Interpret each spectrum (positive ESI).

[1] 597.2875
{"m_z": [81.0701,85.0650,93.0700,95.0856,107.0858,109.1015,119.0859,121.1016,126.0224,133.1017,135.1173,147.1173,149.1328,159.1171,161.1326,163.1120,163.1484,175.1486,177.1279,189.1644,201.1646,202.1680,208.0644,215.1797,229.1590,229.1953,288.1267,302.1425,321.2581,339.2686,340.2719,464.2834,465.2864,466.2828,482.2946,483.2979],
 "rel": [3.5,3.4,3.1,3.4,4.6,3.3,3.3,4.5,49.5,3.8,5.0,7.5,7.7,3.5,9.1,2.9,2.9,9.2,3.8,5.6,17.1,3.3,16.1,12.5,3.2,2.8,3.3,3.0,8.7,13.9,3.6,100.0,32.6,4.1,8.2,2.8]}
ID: Taurochenodeoxycholic acid 3-sulfate, CC(CCC(=O)NCCS(=O)(=O)O)C1CCC2C3C(O)CC4CC(OS(=O)(=O)O)CCC4(C)C3CCC12C or a close isomer (C26H45NO9S2, [M+NH4]+). Likely class: Steroids and steroid derivatives. RT = 3.8 min.
Annotated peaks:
m/z 339.2686 C24H35O+
m/z 215.1797 C16H23+
m/z 208.0644 C7H14NO4S+
m/z 201.1646 C15H21+
m/z 189.1644 C14H21+
m/z 175.1486 C13H19+
m/z 161.1326 C12H17+
m/z 149.1328 C11H17+
m/z 147.1173 C11H15+
m/z 135.1173 C10H15+
m/z 126.0224 C2H8NO3S+
m/z 121.1016 C9H13+
m/z 107.0858 C8H11+
Possible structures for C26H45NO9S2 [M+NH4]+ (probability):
Taurochenodeoxycholic acid 3-sulfate, CC(CCC(=O)NCCS(=O)(=O)O)C1CCC2C3C(O)CC4CC(OS(=O)(=O)O)CCC4(C)C3CCC12C, p=0.38
Taurochenodeoxycholic acid 7-sulfate, CC(CCC(=O)NCCS(=O)(=O)O)C1CCC2C3C(OS(=O)(=O)O)CC4CC(O)CCC4(C)C3CCC12C, p=0.12
taurodeoxycholic acid 3-sulfate, CC(CCC(=O)NCCS(=O)(=O)O)C1CCC2C3CCC4CC(OS(=O)(=O)O)CCC4(C)C3CC(O)C12C, p=0.09
none of these, p=0.41

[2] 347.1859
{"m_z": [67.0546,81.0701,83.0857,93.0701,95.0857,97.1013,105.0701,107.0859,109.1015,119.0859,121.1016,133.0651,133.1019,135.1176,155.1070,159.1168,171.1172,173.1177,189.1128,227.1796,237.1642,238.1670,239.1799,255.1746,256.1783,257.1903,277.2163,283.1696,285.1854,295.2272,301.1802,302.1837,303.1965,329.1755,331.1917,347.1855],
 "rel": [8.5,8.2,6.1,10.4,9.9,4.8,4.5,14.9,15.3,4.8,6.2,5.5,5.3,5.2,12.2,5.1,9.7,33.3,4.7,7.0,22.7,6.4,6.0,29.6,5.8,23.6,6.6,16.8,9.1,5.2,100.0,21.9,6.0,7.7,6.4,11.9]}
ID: Likely formula C20H26O5 ([M+H]+, ion C20H27O5+). RT = 3.8 min.
Annotated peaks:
m/z 347.1855 precursor
m/z 329.1755 C20H25O4+
m/z 303.1965 C19H27O3+
m/z 301.1802 C19H25O3+
m/z 285.1854 C19H25O2+
m/z 283.1696 C19H23O2+
m/z 257.1903 C18H25O+
m/z 255.1746 C18H23O+
m/z 239.1799 C18H23+
m/z 237.1642 C18H21+
m/z 227.1796 C17H23+
m/z 189.1128 C9H17O4+
m/z 173.1177 C9H17O3+
m/z 171.1172 C13H15+
m/z 159.1168 C12H15+
m/z 155.1070 C9H15O2+
m/z 135.1176 C10H15+
m/z 133.1019 C10H13+
m/z 133.0651 C9H9O+
m/z 121.1016 C9H13+
m/z 119.0859 C9H11+
m/z 109.1015 C8H13+
m/z 107.0859 C8H11+
m/z 105.0701 C8H9+
m/z 97.1013 C7H13+
m/z 95.0857 C7H11+
m/z 93.0701 C7H9+
m/z 83.0857 C6H11+
m/z 81.0701 C6H9+
m/z 67.0546 C5H7+

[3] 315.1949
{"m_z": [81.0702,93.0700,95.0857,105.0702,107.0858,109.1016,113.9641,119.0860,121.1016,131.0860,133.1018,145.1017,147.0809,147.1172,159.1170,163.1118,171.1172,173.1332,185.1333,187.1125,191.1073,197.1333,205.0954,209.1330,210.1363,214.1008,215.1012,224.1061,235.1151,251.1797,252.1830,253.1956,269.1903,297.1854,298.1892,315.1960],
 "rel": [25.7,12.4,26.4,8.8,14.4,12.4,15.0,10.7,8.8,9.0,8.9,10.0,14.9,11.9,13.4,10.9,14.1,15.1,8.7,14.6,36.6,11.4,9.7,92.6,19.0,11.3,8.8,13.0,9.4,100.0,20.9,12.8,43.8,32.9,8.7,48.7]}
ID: The ion is C20H27O3+. RT = 3.8 min.
Annotated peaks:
m/z 315.1960 precursor
m/z 297.1854 C20H25O2+
m/z 269.1903 C19H25O+
m/z 253.1956 C19H25+
m/z 251.1797 C19H23+
m/z 209.1330 C16H17+
m/z 197.1333 C15H17+
m/z 191.1073 C12H15O2+
m/z 187.1125 C13H15O+
m/z 185.1333 C14H17+
m/z 173.1332 C13H17+
m/z 171.1172 C13H15+
m/z 163.1118 C11H15O+
m/z 159.1170 C12H15+
m/z 147.1172 C11H15+
m/z 147.0809 C10H11O+
m/z 145.1017 C11H13+
m/z 133.1018 C10H13+
m/z 131.0860 C10H11+
m/z 121.1016 C9H13+
m/z 119.0860 C9H11+
m/z 109.1016 C8H13+
m/z 107.0858 C8H11+
m/z 105.0702 C8H9+
m/z 95.0857 C7H11+
m/z 93.0700 C7H9+
m/z 81.0702 C6H9+

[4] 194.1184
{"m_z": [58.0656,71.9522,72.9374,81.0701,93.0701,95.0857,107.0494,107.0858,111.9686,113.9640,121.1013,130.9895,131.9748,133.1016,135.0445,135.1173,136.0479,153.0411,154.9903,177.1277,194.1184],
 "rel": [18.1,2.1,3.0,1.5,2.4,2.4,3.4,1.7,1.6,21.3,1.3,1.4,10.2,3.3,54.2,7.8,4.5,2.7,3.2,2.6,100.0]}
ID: The ion is C11H16NO2+. RT = 3.8 min.
Annotated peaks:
m/z 194.1184 precursor
m/z 135.1173 C10H15+
m/z 135.0445 C8H7O2+
m/z 133.1016 C10H13+
m/z 107.0494 C7H7O+
m/z 95.0857 C7H11+
m/z 93.0701 C7H9+
m/z 58.0656 C3H8N+
Possible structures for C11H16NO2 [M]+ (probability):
(4-carboxyphenyl)methyl-trimethylazanium, C[N+](C)(C)Cc1ccc(C(=O)O)cc1, p=0.30
none of these, p=0.70

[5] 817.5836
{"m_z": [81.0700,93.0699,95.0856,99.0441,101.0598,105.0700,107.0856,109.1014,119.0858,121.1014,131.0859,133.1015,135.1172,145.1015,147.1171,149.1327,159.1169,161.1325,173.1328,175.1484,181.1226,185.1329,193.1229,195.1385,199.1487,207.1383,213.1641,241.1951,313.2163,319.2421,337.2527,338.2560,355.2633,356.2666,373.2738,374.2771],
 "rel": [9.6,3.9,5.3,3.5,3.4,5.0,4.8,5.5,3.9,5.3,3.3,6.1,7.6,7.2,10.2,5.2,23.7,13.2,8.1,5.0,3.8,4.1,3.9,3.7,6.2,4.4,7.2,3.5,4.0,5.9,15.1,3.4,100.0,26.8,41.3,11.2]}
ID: The ion is C48H81O10+. Likely class: Steroids and steroid derivatives. RT = 3.8 min.
Annotated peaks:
m/z 373.2738 C24H37O3+
m/z 355.2633 C24H35O2+
m/z 337.2527 C24H33O+
m/z 319.2421 C24H31+
m/z 213.1641 C16H21+
m/z 207.1383 C13H19O2+
m/z 199.1487 C15H19+
m/z 185.1329 C14H17+
m/z 175.1484 C13H19+
m/z 173.1328 C13H17+
m/z 161.1325 C12H17+
m/z 159.1169 C12H15+
m/z 149.1327 C11H17+
m/z 147.1171 C11H15+
m/z 145.1015 C11H13+
m/z 135.1172 C10H15+
m/z 133.1015 C10H13+
m/z 121.1014 C9H13+
m/z 109.1014 C8H13+
m/z 107.0856 C8H11+
m/z 105.0700 C8H9+
m/z 95.0856 C7H11+
m/z 81.0700 C6H9+
Possible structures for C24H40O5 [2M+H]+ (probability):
Muricholic acid, CC(CCC(=O)O)C1CCC2C3C(O)C(O)C4CC(O)CCC4(C)C3CCC12C, p=0.30
none of these, p=0.70

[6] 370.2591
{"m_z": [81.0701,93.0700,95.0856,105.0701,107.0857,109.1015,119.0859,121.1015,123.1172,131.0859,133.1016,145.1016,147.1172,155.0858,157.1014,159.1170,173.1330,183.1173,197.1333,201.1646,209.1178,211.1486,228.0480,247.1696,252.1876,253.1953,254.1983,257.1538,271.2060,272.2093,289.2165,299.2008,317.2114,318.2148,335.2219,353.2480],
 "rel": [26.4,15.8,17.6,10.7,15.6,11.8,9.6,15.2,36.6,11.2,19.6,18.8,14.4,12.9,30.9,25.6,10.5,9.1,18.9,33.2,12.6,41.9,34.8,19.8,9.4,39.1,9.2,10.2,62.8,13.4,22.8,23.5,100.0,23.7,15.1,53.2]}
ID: Likely formula C20H32O5 ([M+NH4]+, ion C20H36NO5+). RT = 3.9 min.
Annotated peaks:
m/z 335.2219 C20H31O4+
m/z 317.2114 C20H29O3+
m/z 299.2008 C20H27O2+
m/z 289.2165 C19H29O2+
m/z 271.2060 C19H27O+
m/z 257.1538 C17H21O2+
m/z 253.1953 C19H25+
m/z 209.1178 C12H17O3+
m/z 201.1646 C15H21+
m/z 197.1333 C15H17+
m/z 183.1173 C14H15+
m/z 173.1330 C13H17+
m/z 159.1170 C12H15+
m/z 157.1014 C12H13+
m/z 155.0858 C12H11+
m/z 147.1172 C11H15+
m/z 145.1016 C11H13+
m/z 133.1016 C10H13+
m/z 131.0859 C10H11+
m/z 123.1172 C9H15+
m/z 121.1015 C9H13+
m/z 119.0859 C9H11+
m/z 109.1015 C8H13+
m/z 107.0857 C8H11+
m/z 105.0701 C8H9+
m/z 95.0856 C7H11+
m/z 93.0700 C7H9+
m/z 81.0701 C6H9+

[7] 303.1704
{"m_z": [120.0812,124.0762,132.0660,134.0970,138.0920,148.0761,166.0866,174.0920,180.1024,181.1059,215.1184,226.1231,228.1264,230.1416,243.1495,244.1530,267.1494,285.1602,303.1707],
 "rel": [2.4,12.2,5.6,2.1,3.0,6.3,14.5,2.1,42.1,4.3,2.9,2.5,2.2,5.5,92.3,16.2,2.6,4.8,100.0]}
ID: The ion is C17H23N2O3+. Likely class: Tetrapyrroles and derivatives. RT = 3.9 min.
Annotated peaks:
m/z 303.1707 precursor
m/z 285.1602 C17H21N2O2+
m/z 243.1495 C15H19N2O+
m/z 180.1024 C10H14NO2+
m/z 166.0866 C9H12NO2+
m/z 148.0761 C9H10NO+
m/z 132.0660 C5H10NO3+
m/z 124.0762 C7H10NO+

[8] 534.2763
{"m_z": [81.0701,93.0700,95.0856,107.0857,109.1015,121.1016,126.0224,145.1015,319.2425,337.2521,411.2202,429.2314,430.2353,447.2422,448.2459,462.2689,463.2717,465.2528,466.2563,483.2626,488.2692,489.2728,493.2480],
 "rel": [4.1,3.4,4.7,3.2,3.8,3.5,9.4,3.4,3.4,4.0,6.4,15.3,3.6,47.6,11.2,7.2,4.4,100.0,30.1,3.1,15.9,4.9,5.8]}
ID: Not annotated. RT = 3.9 min

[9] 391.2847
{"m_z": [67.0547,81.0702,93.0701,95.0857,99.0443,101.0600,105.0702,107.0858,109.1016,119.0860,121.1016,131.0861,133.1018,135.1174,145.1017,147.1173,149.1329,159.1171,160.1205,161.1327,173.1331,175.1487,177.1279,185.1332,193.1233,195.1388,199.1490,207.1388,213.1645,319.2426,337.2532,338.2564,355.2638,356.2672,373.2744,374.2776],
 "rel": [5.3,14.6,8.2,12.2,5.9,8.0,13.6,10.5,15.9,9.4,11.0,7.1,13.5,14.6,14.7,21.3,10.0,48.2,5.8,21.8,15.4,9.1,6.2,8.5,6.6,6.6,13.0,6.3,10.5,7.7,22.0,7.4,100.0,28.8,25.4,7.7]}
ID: Likely formula C24H38O4 ([M+H]+, ion C24H39O4+). Likely class: Steroids and steroid derivatives. RT = 3.9 min.
Annotated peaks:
m/z 373.2744 C24H37O3+
m/z 355.2638 C24H35O2+
m/z 337.2532 C24H33O+
m/z 319.2426 C24H31+
m/z 213.1645 C16H21+
m/z 207.1388 C13H19O2+
m/z 199.1490 C15H19+
m/z 195.1388 C12H19O2+
m/z 193.1233 C12H17O2+
m/z 185.1332 C14H17+
m/z 177.1279 C12H17O+
m/z 175.1487 C13H19+
m/z 173.1331 C13H17+
m/z 161.1327 C12H17+
m/z 159.1171 C12H15+
m/z 149.1329 C11H17+
m/z 147.1173 C11H15+
m/z 145.1017 C11H13+
m/z 135.1174 C10H15+
m/z 133.1018 C10H13+
m/z 131.0861 C10H11+
m/z 121.1016 C9H13+
m/z 119.0860 C9H11+
m/z 109.1016 C8H13+
m/z 107.0858 C8H11+
m/z 105.0702 C8H9+
m/z 101.0600 C5H9O2+
m/z 99.0443 C5H7O2+
m/z 95.0857 C7H11+
m/z 93.0701 C7H9+
m/z 81.0702 C6H9+
m/z 67.0547 C5H7+
Possible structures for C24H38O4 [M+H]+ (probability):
CC(CCC(=O)O)C1CCC2C3CC(=O)C4CC(O)CCC4(C)C3CCC12C, p=0.09
3beta,7beta-Dihydroxychol-5-en-24-oic Acid, CC(CCC(=O)O)C1CCC2C3C(O)C=C4CC(O)CCC4(C)C3CCC12C, p=0.05
none of these, p=0.86

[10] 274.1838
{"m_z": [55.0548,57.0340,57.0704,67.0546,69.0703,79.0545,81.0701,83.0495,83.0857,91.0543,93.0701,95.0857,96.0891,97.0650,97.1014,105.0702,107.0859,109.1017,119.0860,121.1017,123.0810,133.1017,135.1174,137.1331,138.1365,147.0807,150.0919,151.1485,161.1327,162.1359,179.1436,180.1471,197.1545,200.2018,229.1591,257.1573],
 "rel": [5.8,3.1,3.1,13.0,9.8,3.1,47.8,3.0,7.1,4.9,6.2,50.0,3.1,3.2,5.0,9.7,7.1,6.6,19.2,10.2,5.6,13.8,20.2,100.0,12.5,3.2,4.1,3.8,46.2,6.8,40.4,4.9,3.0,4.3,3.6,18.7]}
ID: The ion is C14H28NO2S+. RT = 3.9 min.
Annotated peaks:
m/z 257.1573 C14H25O2S+
m/z 200.2018 C12H26NO+
m/z 179.1436 C12H19O+
m/z 161.1327 C12H17+
m/z 150.0919 C9H12NO+
m/z 137.1331 C10H17+
m/z 135.1174 C10H15+
m/z 133.1017 C10H13+
m/z 123.0810 C8H11O+
m/z 121.1017 C9H13+
m/z 119.0860 C9H11+
m/z 109.1017 C8H13+
m/z 107.0859 C8H11+
m/z 105.0702 C8H9+
m/z 97.1014 C7H13+
m/z 95.0857 C7H11+
m/z 93.0701 C7H9+
m/z 91.0543 C7H7+
m/z 83.0857 C6H11+
m/z 81.0701 C6H9+
m/z 69.0703 C5H9+
m/z 67.0546 C5H7+
m/z 55.0548 C4H7+

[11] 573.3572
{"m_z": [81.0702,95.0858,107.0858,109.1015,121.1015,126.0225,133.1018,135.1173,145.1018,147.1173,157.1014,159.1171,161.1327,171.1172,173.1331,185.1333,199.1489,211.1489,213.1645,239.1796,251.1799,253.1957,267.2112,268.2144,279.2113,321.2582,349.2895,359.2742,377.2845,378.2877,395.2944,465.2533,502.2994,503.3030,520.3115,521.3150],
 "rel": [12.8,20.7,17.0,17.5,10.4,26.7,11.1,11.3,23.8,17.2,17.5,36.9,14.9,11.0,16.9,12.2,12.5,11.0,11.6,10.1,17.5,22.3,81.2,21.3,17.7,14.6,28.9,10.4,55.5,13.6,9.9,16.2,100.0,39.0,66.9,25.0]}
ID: Likely formula C29H49NO7S ([M+NH4]+, ion C29H53N2O7S+). Likely class: Steroids and steroid derivatives. RT = 3.9 min.
Annotated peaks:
m/z 520.3115 C29H46NO5S+
m/z 502.2994 C29H44NO4S+
m/z 321.2582 C16H37N2O2S+
m/z 267.2112 C20H27+
m/z 253.1957 C19H25+
m/z 239.1796 C18H23+
m/z 213.1645 C16H21+
m/z 211.1489 C16H19+
m/z 199.1489 C15H19+
m/z 185.1333 C14H17+
m/z 173.1331 C13H17+
m/z 171.1172 C13H15+
m/z 161.1327 C12H17+
m/z 159.1171 C12H15+
m/z 157.1014 C12H13+
m/z 147.1173 C11H15+
m/z 145.1018 C11H13+
m/z 135.1173 C10H15+
m/z 133.1018 C10H13+
m/z 126.0225 C2H8NO3S+
m/z 121.1015 C9H13+
m/z 109.1015 C8H13+
m/z 107.0858 C8H11+
m/z 95.0858 C7H11+
m/z 81.0702 C6H9+

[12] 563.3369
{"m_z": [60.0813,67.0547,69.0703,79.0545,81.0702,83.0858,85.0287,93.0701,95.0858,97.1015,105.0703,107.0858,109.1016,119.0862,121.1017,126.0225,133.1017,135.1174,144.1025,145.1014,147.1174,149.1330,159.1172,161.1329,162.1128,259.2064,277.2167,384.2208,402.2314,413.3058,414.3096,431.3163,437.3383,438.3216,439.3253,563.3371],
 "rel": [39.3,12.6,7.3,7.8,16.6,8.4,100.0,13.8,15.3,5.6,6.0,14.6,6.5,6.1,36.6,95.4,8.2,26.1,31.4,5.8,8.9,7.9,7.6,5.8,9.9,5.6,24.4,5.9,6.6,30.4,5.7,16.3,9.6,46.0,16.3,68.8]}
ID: Likely formula C27H50N2O8S ([M+H]+, ion C27H51N2O8S+). RT = 3.9 min.
Annotated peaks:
m/z 563.3371 precursor
m/z 438.3216 C25H44NO5+
m/z 437.3383 C25H45N2O4+
m/z 402.2314 C20H36NO5S+
m/z 384.2208 C20H34NO4S+
m/z 277.2167 C18H29O2+
m/z 259.2064 C18H27O+
m/z 162.1128 C7H16NO3+
m/z 161.1329 C12H17+
m/z 159.1172 C12H15+
m/z 149.1330 C11H17+
m/z 147.1174 C11H15+
m/z 145.1014 C11H13+
m/z 144.1025 C7H14NO2+
m/z 135.1174 C10H15+
m/z 133.1017 C10H13+
m/z 126.0225 C2H8NO3S+
m/z 121.1017 C9H13+
m/z 119.0862 C9H11+
m/z 109.1016 C8H13+
m/z 107.0858 C8H11+
m/z 105.0703 C8H9+
m/z 97.1015 C7H13+
m/z 95.0858 C7H11+
m/z 93.0701 C7H9+
m/z 85.0287 C4H5O2+
m/z 83.0858 C6H11+
m/z 81.0702 C6H9+
m/z 79.0545 C6H7+
m/z 69.0703 C5H9+
m/z 67.0547 C5H7+
m/z 60.0813 C3H10N+
Possible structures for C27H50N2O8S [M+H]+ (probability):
C[N+](C)(C)CC(CC(=O)[O-])OC(=O)CCCCCCCC=CCCCCCCCC(=O)NCCS(=O)(=O)O (in silico), p=0.19
none of these, p=0.81

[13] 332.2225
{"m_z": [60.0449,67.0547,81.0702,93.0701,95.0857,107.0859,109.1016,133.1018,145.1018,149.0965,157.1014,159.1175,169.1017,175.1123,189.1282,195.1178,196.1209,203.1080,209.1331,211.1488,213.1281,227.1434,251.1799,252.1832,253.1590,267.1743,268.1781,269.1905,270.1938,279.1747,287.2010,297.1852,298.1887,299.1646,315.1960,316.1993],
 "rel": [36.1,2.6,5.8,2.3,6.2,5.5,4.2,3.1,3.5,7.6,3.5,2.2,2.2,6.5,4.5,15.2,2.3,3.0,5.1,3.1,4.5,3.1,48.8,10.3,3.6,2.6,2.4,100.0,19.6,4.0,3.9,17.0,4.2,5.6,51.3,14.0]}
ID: The ion is C20H30NO3+. RT = 3.9 min.
Annotated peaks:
m/z 315.1960 C20H27O3+
m/z 297.1852 C20H25O2+
m/z 279.1747 C20H23O+
m/z 269.1905 C19H25O+
m/z 251.1799 C19H23+
m/z 213.1281 C15H17O+
m/z 189.1282 C13H17O+
m/z 175.1123 C12H15O+
m/z 149.0965 C10H13O+
m/z 109.1016 C8H13+
m/z 107.0859 C8H11+
m/z 95.0857 C7H11+
m/z 81.0702 C6H9+

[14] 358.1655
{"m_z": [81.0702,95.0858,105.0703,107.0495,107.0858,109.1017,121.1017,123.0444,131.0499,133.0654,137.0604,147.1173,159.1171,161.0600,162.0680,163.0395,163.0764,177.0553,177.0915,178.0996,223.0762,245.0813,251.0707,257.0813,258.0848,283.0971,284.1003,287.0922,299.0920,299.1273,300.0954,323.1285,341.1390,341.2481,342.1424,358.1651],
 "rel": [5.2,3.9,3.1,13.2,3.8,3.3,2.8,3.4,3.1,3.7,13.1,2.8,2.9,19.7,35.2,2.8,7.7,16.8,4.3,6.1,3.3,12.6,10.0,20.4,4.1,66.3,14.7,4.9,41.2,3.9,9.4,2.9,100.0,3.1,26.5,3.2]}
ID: Likely formula C20H20O5 ([M+NH4]+, ion C20H24NO5+). RT = 4.0 min.
Annotated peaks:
m/z 358.1651 precursor
m/z 341.1390 C20H21O5+
m/z 299.0920 C17H15O5+
m/z 287.0922 C16H15O5+
m/z 283.0971 C17H15O4+
m/z 257.0813 C15H13O4+
m/z 245.0813 C14H13O4+
m/z 177.0915 C11H13O2+
m/z 177.0553 C10H9O3+
m/z 163.0764 C10H11O2+
m/z 162.0680 C10H10O2+•
m/z 161.0600 C10H9O2+
m/z 137.0604 C8H9O2+
m/z 107.0495 C7H7O+
m/z 81.0702 C6H9+

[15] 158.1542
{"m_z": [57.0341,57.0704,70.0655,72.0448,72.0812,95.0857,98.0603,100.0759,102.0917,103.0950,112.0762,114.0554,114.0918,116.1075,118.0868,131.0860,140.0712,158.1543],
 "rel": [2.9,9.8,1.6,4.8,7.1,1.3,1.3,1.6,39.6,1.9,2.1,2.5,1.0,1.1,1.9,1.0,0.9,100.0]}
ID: Likely formula C9H19NO ([M+H]+, ion C9H20NO+). RT = 4.0 min.
Annotated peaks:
m/z 158.1543 precursor
m/z 102.0917 C5H12NO+
m/z 72.0812 C4H10N+
m/z 72.0448 C3H6NO+
m/z 70.0655 C4H8N+
m/z 57.0704 C4H9+
m/z 57.0341 C3H5O+

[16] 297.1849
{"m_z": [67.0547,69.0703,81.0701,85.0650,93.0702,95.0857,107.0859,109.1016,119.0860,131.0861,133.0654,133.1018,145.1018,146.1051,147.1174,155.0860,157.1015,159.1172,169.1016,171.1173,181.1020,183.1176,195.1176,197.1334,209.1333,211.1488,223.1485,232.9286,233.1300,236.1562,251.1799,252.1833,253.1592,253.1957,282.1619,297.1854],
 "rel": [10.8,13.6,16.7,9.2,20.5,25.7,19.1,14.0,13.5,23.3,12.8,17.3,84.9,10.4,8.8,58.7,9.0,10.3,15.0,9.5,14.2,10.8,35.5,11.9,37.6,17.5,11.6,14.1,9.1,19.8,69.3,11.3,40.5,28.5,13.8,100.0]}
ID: The ion is C20H25O2+. Likely class: Prenol lipids. RT = 4.0 min.
Annotated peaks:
m/z 297.1854 precursor
m/z 282.1619 C19H22O2+•
m/z 253.1957 C19H25+
m/z 253.1592 C18H21O+
m/z 251.1799 C19H23+
m/z 236.1562 C18H20+•
m/z 223.1485 C17H19+
m/z 211.1488 C16H19+
m/z 209.1333 C16H17+
m/z 197.1334 C15H17+
m/z 195.1176 C15H15+
m/z 183.1176 C14H15+
m/z 181.1020 C14H13+
m/z 171.1173 C13H15+
m/z 169.1016 C13H13+
m/z 159.1172 C12H15+
m/z 157.1015 C12H13+
m/z 155.0860 C12H11+
m/z 147.1174 C11H15+
m/z 145.1018 C11H13+
m/z 133.1018 C10H13+
m/z 133.0654 C9H9O+
m/z 131.0861 C10H11+
m/z 119.0860 C9H11+
m/z 109.1016 C8H13+
m/z 107.0859 C8H11+
m/z 95.0857 C7H11+
m/z 93.0702 C7H9+
m/z 85.0650 C5H9O+
m/z 81.0701 C6H9+
m/z 69.0703 C5H9+
m/z 67.0547 C5H7+

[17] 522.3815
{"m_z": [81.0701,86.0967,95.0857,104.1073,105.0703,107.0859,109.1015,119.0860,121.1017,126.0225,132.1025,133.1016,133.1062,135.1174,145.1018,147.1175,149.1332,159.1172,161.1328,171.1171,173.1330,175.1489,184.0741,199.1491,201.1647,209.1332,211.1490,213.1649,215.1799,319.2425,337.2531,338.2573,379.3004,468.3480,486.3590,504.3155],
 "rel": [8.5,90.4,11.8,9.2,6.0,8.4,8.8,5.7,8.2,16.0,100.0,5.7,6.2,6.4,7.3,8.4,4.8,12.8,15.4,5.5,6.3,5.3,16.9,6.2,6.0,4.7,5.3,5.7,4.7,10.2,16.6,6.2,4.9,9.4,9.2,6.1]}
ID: Likely formula C30H51NO6 ([M+H]+, ion C30H52NO6+). Likely class: Steroids and steroid derivatives. RT = 4.1 min.
Annotated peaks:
m/z 486.3590 C30H48NO4+
m/z 468.3480 C30H46NO3+
m/z 379.3004 C27H39O+
m/z 215.1799 C16H23+
m/z 213.1649 C16H21+
m/z 211.1490 C16H19+
m/z 209.1332 C16H17+
m/z 201.1647 C15H21+
m/z 199.1491 C15H19+
m/z 184.0741 C9H12O4+•
m/z 175.1489 C13H19+
m/z 173.1330 C13H17+
m/z 171.1171 C13H15+
m/z 161.1328 C12H17+
m/z 159.1172 C12H15+
m/z 149.1332 C11H17+
m/z 147.1175 C11H15+
m/z 145.1018 C11H13+
m/z 135.1174 C10H15+
m/z 133.1016 C10H13+
m/z 132.1025 C6H14NO2+
m/z 121.1017 C9H13+
m/z 119.0860 C9H11+
m/z 109.1015 C8H13+
m/z 107.0859 C8H11+
m/z 105.0703 C8H9+
m/z 104.1073 C5H14NO+
m/z 95.0857 C7H11+
m/z 86.0967 C5H12N+
m/z 81.0701 C6H9+
Possible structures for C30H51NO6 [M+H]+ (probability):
CC(C)CC(NC(=O)CCC(C)C1CCC2C3C(O)C(O)C4CC(O)CCC4(C)C3CCC12C)C(=O)O (in silico), p=0.20
Ile/Leu-gMCA, CCC(C)C(NC(=O)CCC(C)C1CCC2C3C(O)C(O)C4CC(O)CCC4(C)C3CCC12C)C(=O)O (in silico), p=0.03
none of these, p=0.77

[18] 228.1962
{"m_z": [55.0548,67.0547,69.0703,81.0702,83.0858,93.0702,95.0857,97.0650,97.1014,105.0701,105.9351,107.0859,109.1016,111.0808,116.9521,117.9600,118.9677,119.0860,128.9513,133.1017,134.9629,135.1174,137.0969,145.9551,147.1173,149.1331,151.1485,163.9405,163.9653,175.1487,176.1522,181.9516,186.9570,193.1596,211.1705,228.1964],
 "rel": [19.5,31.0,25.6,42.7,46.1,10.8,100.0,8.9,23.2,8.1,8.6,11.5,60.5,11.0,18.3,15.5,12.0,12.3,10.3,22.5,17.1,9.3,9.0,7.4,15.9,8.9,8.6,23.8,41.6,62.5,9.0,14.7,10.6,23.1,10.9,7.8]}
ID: The ion is C13H26NO2+. RT = 4.1 min.
Annotated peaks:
m/z 228.1964 precursor
m/z 211.1705 C13H23O2+
m/z 193.1596 C13H21O+
m/z 175.1487 C13H19+
m/z 151.1485 C11H19+
m/z 149.1331 C11H17+
m/z 147.1173 C11H15+
m/z 135.1174 C10H15+
m/z 133.1017 C10H13+
m/z 119.0860 C9H11+
m/z 111.0808 C7H11O+
m/z 109.1016 C8H13+
m/z 107.0859 C8H11+
m/z 105.0701 C8H9+
m/z 97.1014 C7H13+
m/z 97.0650 C6H9O+
m/z 95.0857 C7H11+
m/z 93.0702 C7H9+
m/z 83.0858 C6H11+
m/z 81.0702 C6H9+
m/z 69.0703 C5H9+
m/z 67.0547 C5H7+
m/z 55.0548 C4H7+

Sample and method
Source: Mus musculus
MS platform: Q-Exactive
Preparation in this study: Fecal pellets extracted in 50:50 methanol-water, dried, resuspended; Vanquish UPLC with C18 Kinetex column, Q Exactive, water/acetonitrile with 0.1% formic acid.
Sample: material: feces
Title: assorted dataset
